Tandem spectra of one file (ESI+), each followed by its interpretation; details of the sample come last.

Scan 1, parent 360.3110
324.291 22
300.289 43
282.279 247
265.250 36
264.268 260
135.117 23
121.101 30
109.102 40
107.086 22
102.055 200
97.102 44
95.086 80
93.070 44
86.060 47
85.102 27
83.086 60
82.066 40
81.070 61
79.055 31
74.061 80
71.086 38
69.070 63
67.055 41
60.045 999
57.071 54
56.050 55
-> Lipid Cer 20:0;O3 (C20H41NO4, [M+H]+), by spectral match. Eluted at 322 s.
Peak assignments: 56.050: C3H6N+; 57.071: C4H9+; 60.045: C2H6NO+; 67.055: C5H7+; 69.070: C5H9+; 71.086: C5H11+; 74.061: C3H8NO+; 79.055: C6H7+; 81.070: C6H9+; 82.066: C5H8N+; 83.086: C6H11+; 85.102: C6H13+; 86.060: C4H8NO+; 93.070: C7H9+; 95.086: C7H11+; 97.102: C7H13+; 102.055: C4H8NO2+; 107.086: C8H11+; 109.102: C8H13+; 264.268: C18H34N+ (C2H8O4 lost); 282.279: C18H36NO+ (C2H6O3 lost); 300.289: C18H38NO2+ (C2H4O2 lost); 324.291: C20H38NO2+ (2 H2O lost)

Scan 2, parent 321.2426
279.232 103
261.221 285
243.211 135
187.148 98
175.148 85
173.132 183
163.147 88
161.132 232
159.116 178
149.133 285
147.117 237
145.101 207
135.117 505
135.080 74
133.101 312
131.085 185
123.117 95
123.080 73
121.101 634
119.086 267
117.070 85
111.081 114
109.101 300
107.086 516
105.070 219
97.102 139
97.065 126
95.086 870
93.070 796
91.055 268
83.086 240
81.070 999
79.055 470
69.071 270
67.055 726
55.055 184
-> C20H32O3, seen as [M+H]+. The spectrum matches Grindelic acid, CC1=CCC2C(C)(C)CCCC2(C)C12CCC(C)(CC(=O)O)O2 (MSI level 2). Eluted at 384 s.
Peak assignments: 55.055: C4H7+; 67.055: C5H7+; 69.071: C5H9+; 79.055: C6H7+; 81.070: C6H9+; 83.086: C6H11+; 91.055: C7H7+; 93.070: C7H9+; 95.086: C7H11+; 97.065: C6H9O+; 105.070: C8H9+; 107.086: C8H11+; 109.101: C8H13+; 111.081: C7H11O+; 117.070: C9H9+; 119.086: C9H11+; 123.080: C8H11O+; 131.085: C10H11+; 145.101: C11H13+; 149.133: C11H17+; 159.116: C12H15+; 161.132: C12H17+; 163.147: C12H19+; 173.132: C13H17+; 175.148: C13H19+; 187.148: C14H19+

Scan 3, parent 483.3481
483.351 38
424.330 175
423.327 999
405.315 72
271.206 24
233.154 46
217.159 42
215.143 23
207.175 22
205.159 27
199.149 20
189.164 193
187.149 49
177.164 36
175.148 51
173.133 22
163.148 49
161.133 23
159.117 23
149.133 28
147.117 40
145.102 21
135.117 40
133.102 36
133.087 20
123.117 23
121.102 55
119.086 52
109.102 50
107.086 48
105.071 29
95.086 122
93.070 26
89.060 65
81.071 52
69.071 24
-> [M+H]+ of C31H46O4; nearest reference CC1(C)C(=O)CCC2(C)C1CCC1(C)C2C(=O)C=C2C3CC(C)(C(=O)OC)CCC3(C)CCC21C, or a close isomer. The spectrum does not separate it from COC(=O)C1(C)CCC2(C)CCC3(C)C(=C2C1)CC(=O)C1C2(C)CCC(=O)C(C)(C)C2CCC13C. Eluted at 434 s.
Peak assignments: 81.071: C6H9+; 93.070: C7H9+; 95.086: C7H11+; 107.086: C8H11+; 109.102: C8H13+; 119.086: C9H11+; 145.102: C11H13+; 149.133: C11H17+; 159.117: C12H15+; 161.133: C12H17+; 163.148: C12H19+; 173.133: C13H17+; 175.148: C13H19+; 177.164: C13H21+; 187.149: C14H19+; 189.164: C14H21+; 199.149: C15H19+; 205.159: C14H21O+; 207.175: C14H23O+; 215.143: C15H19O+; 217.159: C15H21O+; 233.154: C15H21O2+; 271.206: C19H27O+; 405.315: C29H41O+ (C2H6O3 lost); 423.327: C29H43O2+ (C2H4O2 lost); 483.351: C31H47O4+ (precursor)

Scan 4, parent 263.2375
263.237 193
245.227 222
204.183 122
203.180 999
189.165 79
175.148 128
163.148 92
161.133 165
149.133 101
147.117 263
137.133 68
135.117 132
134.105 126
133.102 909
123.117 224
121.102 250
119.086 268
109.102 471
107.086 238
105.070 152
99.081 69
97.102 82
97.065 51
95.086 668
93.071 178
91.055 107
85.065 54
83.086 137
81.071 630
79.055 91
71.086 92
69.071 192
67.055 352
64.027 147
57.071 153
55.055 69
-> C18H31O+ fits the precursor and fragments; [M+H]+ of C18H30O. Structure not assigned. Eluted at 444 s.
Peak assignments: 55.055: C4H7+; 57.071: C4H9+; 67.055: C5H7+; 69.071: C5H9+; 71.086: C5H11+; 79.055: C6H7+; 81.071: C6H9+; 83.086: C6H11+; 85.065: C5H9O+; 91.055: C7H7+; 93.071: C7H9+; 95.086: C7H11+; 97.065: C6H9O+; 97.102: C7H13+; 99.081: C6H11O+; 105.070: C8H9+; 107.086: C8H11+; 109.102: C8H13+; 119.086: C9H11+; 137.133: C10H17+; 149.133: C11H17+; 161.133: C12H17+; 163.148: C12H19+; 175.148: C13H19+ (C5H12O lost); 189.165: C14H21+ (C4H10O lost); 203.180: C15H23+ (C3H8O lost); 245.227: C18H29+ (H2O lost); 263.237: C18H31O+ (precursor)

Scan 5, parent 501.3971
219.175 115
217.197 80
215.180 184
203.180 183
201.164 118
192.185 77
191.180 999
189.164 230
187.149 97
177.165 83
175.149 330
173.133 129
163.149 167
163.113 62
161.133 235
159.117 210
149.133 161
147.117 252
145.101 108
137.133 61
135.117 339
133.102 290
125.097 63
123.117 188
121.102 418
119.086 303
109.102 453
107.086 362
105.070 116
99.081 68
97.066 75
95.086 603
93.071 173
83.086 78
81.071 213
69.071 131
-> Formula only (level 4): C32H52O4, [M+H]+. Eluted at 455 s.
Peak assignments: 69.071: C5H9+; 81.071: C6H9+; 83.086: C6H11+; 93.071: C7H9+; 95.086: C7H11+; 97.066: C6H9O+; 99.081: C6H11O+; 105.070: C8H9+; 107.086: C8H11+; 109.102: C8H13+; 119.086: C9H11+; 125.097: C8H13O+; 137.133: C10H17+; 145.101: C11H13+; 149.133: C11H17+; 159.117: C12H15+; 161.133: C12H17+; 163.149: C12H19+; 173.133: C13H17+; 175.149: C13H19+; 177.165: C13H21+; 187.149: C14H19+; 189.164: C14H21+; 191.180: C14H23+; 201.164: C15H21+; 203.180: C15H23+; 215.180: C16H23+; 219.175: C15H23O+

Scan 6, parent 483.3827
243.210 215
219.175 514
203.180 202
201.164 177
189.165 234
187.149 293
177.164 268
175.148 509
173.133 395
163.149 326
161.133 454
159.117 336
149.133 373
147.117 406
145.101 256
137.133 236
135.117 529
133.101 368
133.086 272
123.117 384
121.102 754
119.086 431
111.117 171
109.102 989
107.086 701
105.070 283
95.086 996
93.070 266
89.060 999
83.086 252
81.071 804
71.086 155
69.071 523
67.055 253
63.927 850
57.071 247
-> Formula C32H50O3 ([M+H]+), rings plus double bonds: 8. No structure assigned. Eluted at 510 s.
Peak assignments: 57.071: C4H9+; 67.055: C5H7+; 69.071: C5H9+; 71.086: C5H11+; 81.071: C6H9+; 83.086: C6H11+; 93.070: C7H9+; 95.086: C7H11+; 105.070: C8H9+; 107.086: C8H11+; 109.102: C8H13+; 111.117: C8H15+; 119.086: C9H11+; 137.133: C10H17+; 145.101: C11H13+; 149.133: C11H17+; 159.117: C12H15+; 161.133: C12H17+; 163.149: C12H19+; 173.133: C13H17+; 175.148: C13H19+; 177.164: C13H21+; 187.149: C14H19+; 189.165: C14H21+; 201.164: C15H21+; 203.180: C15H23+; 219.175: C15H23O+; 243.210: C18H27+

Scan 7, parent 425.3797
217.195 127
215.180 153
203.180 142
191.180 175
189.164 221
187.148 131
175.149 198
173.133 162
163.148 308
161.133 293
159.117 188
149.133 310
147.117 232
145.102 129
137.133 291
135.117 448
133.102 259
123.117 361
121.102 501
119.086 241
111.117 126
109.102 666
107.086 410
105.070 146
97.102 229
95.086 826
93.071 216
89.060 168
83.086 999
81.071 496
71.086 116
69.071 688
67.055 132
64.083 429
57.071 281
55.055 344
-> Putatively Protopanaxadiol (C30H52O3, [M+H-2H2O]+): CC(C)=CCCC(C)(O)C1CCC2(C)C1C(O)CC1C3(C)CCC(O)C(C)(C)C3CCC12C. Eluted at 528 s.
Peak assignments: 55.055: C4H7+; 57.071: C4H9+; 67.055: C5H7+; 69.071: C5H9+; 81.071: C6H9+; 83.086: C6H11+; 93.071: C7H9+; 95.086: C7H11+; 97.102: C7H13+; 105.070: C8H9+; 107.086: C8H11+; 109.102: C8H13+; 111.117: C8H15+; 119.086: C9H11+; 137.133: C10H17+; 145.102: C11H13+; 149.133: C11H17+; 159.117: C12H15+; 161.133: C12H17+; 163.148: C12H19+; 173.133: C13H17+; 175.149: C13H19+; 187.148: C14H19+; 189.164: C14H21+; 203.180: C15H23+; 215.180: C16H23+; 217.195: C16H25+

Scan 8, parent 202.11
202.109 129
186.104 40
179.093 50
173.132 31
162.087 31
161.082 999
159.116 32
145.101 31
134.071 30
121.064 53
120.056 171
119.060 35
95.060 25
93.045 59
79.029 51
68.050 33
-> C10H13N5O, seen as [M+H-H2O]+. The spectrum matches Zeatin, c12nc[nH]c1ncnc2NCC=C(C)CO (MSI level 2). Eluted at 575 s.
Peak assignments: 79.029: C4H3N2+; 93.045: C5H5N2+; 120.056: C6H6N3+ (C4H6N2 lost); 161.082: C8H9N4+ (C2H3N lost); 202.109: C10H12N5+ (precursor)

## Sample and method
Species: Euphorbiaceae
Mass spectrometer: Q-Exactive Plus
Preparation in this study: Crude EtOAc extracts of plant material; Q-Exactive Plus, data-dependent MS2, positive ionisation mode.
Sample metadata: material: plant crude extract; setting: New Caledonia; method: Q-Exactive Plus, ddMS2, positive mode; extract: ethyl acetate
Project: New Caledonian Euphorbiaceae part1
